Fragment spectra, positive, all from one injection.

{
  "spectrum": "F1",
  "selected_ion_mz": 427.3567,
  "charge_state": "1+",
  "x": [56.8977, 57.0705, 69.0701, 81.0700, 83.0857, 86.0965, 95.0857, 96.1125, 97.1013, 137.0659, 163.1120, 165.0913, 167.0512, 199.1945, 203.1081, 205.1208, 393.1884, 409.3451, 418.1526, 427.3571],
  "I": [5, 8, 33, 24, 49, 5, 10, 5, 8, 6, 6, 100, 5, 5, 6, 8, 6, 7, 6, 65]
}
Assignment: Composition C29H47O2+; not identified further. Likely class: Prenol lipids. (p = 0.99). Retention time: 9.1 min.
Fragment ions: 57.0705: C4H9+ | 69.0701: C5H9+ | 81.0700: C6H9+ | 83.0857: C6H11+ | 95.0857: C7H11+ | 97.1013: C7H13+ | 163.1120: C11H15O+ | 165.0913: C10H13O2+ | 409.3451: C29H45O+ loss of H2O | 427.3571: precursor

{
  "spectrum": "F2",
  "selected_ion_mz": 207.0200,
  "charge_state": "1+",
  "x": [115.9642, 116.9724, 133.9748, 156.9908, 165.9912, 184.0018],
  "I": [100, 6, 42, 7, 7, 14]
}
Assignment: Unassigned. Retention time: 9.6 min.

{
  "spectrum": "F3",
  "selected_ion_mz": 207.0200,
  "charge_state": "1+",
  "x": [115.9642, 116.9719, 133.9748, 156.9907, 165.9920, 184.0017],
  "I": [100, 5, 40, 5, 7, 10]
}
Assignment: Unknown. Retention time: 10.1 min.

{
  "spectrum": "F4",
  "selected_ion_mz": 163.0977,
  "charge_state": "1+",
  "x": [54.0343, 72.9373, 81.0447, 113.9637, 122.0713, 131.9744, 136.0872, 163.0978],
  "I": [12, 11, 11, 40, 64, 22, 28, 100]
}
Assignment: Composition C8H11N4+; not identified further. (p = 0.96). Retention time: 10.5 min.
Fragment ions: 54.0343: C3H4N+ | 81.0447: C4H5N2+ loss of C4H6N2 | 122.0713: C6H8N3+ loss of C2H3N | 136.0872: C7H10N3+ loss of HCN | 163.0978: precursor

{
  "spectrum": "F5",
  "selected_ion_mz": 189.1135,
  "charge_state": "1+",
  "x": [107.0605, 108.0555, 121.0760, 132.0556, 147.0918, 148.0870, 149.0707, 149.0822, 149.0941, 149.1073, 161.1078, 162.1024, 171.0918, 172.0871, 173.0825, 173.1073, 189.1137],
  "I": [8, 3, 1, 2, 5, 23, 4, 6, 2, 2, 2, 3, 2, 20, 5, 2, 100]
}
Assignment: Composition C10H13N4+; not identified further. Possibly formed in the source. (p = 1.00). Retention time: 11.8 min.
Fragment ions: 107.0605: C6H7N2+ loss of C4H6N2 | 108.0555: C5H6N3+ loss of C5H7N | 121.0760: C7H9N2+ loss of C3H4N2 | 132.0556: C7H6N3+ loss of C3H7N | 147.0918: C9H11N2+ loss of CH2N2 | 148.0870: C8H10N3+ loss of C2H3N | 149.0822: C7H9N4+ loss of C3H4 | 149.1073: C9H13N2+ loss of CN2 | 162.1024: C9H12N3+ loss of HCN | 172.0871: C10H10N3+ loss of NH3 | 173.0825: C9H9N4+ loss of CH4 | 189.1137: precursor

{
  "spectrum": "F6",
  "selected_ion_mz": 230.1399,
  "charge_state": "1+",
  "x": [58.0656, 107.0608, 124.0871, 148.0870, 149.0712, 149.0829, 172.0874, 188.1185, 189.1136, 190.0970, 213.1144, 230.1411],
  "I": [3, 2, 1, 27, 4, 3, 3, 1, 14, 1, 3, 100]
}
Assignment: Composition C12H16N5+; not identified further. (p = 1.00). Retention time: 11.8 min.
Fragment ions: 58.0656: C3H8N+ | 107.0608: C6H7N2+ | 124.0871: C6H10N3+ | 148.0870: C8H10N3+ loss of C4H6N2 | 149.0829: C7H9N4+ loss of C5H7N | 172.0874: C10H10N3+ loss of C2H6N2 | 188.1185: C11H14N3+ loss of CH2N2 | 189.1136: C10H13N4+ loss of C2H3N | 213.1144: C12H13N4+ loss of NH3 | 230.1411: precursor

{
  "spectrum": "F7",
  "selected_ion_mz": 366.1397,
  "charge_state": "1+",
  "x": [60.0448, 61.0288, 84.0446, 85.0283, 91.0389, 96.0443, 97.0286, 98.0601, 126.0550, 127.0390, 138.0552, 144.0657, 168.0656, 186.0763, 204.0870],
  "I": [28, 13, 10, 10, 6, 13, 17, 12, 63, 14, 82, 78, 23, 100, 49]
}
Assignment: Composition C14H24NO10+; not identified further. (p = 1.00). Retention time: 11.8 min.
Fragment ions: 60.0448: C2H6NO+ | 61.0288: C2H5O2+ | 84.0446: C4H6NO+ | 85.0283: C4H5O2+ | 91.0389: C3H7O3+ | 96.0443: C5H6NO+ | 97.0286: C5H5O2+ | 98.0601: C5H8NO+ | 126.0550: C6H8NO2+ | 127.0390: C6H7O3+ | 138.0552: C7H8NO2+ | 144.0657: C6H10NO3+ | 168.0656: C8H10NO3+ | 186.0763: C8H12NO4+ | 204.0870: C8H14NO5+

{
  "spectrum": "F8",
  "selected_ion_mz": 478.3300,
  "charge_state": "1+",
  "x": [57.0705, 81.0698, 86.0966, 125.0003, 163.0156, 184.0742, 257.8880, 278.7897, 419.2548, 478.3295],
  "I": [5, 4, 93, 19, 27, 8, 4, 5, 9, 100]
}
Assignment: [M+H-H2O]+ of LPC 16:0, C24H50NO7P. (p = 0.93). Retention time: 11.9 min.
Fragment ions: 57.0705: C4H9+ | 81.0698: C6H9+ | 86.0966: C5H12N+ | 125.0003: C2H6O4P+ | 163.0156: C5H8O4P+ | 184.0742: C5H15NO4P+ | 419.2548: C21H40O6P+ loss of C3H9N | 478.3295: precursor

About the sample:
Species: Mus musculus
Mass spectrometer: Q Exactive
Preparation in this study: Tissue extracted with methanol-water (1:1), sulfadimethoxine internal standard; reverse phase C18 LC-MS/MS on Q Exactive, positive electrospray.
Extract: methanol-water (1:1)
Method: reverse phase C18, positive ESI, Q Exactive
Project: ABX 3D Mouse Plates 1-16
MassIVE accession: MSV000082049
